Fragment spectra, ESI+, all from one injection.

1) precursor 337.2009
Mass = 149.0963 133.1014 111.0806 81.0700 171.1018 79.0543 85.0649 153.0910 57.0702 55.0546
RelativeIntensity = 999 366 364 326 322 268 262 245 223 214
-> Fragments: 171.1018 C9H15O3+, 149.0963 C10H13O+, 133.1014 C10H13+, 111.0806 C7H11O+, 81.0700 C6H9+, 79.0543 C6H7+. C19H29O5+; most likely C19H28O5 as [M+H]+. No structure assigned. Confidence 0.93. RT = 8.2 min

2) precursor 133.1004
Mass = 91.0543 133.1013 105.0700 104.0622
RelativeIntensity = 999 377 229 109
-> Peaks explained: 105.0700 C8H9+, 91.0543 C7H7+. The ion is C10H13+. Confidence 0.92. RT = 8.2 min

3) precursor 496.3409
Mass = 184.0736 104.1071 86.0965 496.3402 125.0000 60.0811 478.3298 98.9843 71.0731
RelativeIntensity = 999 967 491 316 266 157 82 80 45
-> LPC 16:0, C24H50NO7P, [M+H]+; lysophosphatidylcholine by its class-specific fragments. The spectrum gives chain length, not branching or attachment site. RT = 8.3 min

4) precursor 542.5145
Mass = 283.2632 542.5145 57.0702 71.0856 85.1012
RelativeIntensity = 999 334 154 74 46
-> Best formula C33H64O4 as [M+NH4]+; not identified further. RT = 8.3 min

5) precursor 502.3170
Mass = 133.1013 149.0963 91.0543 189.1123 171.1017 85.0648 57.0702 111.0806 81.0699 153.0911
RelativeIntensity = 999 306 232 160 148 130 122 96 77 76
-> Level 3: C29H40O6 | [M+NH4]+ | CCCc1ccc(C2OC(C(O)CO)C3OC(c4ccc(CCC)cc4)OC(CCC)C3O2)cc1 or isomer. RT = 8.3 min

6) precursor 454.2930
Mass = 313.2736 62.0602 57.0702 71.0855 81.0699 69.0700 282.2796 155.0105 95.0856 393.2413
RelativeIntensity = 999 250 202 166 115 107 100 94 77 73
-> Level 3: LPE 16:0 | C21H44NO7P | [M+H]+. RT = 8.3 min

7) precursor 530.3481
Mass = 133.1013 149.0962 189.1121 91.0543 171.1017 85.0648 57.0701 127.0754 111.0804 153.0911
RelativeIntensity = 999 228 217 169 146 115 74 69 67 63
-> C31H48NO6+; most likely C31H44O6 as [M+NH4]+. No structure assigned. Confidence 0.90. RT = 8.3 min

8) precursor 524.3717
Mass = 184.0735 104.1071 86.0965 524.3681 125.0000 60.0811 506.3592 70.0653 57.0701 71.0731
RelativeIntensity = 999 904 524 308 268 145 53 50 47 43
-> Peaks explained: 184.0735 C5H15NO4P+, 125.0000 C2H6O4P+, 104.1071 C5H14NO+, 86.0965 C5H12N+. Fragments are those of a lysophosphatidylcholine. Mass fits LPC 18:0, C26H54NO7P, as [M+H]+. RT = 8.3 min

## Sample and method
Sample origin: Mus musculus
Mass spectrometer: Q Exactive
Study design: Fecal metabolomes of mice made hyperglycemic with streptozotocin or given a sham vehicle, then treated with antibiotic. The study asks how hyperglycemia affects gut metabolome resilience to antibiotic treatment.
Method: Q Exactive
Material: feces
Strain: C57BL/6J
Study: Hyperglycemic Gut Antibiotic Resilience
Keywords: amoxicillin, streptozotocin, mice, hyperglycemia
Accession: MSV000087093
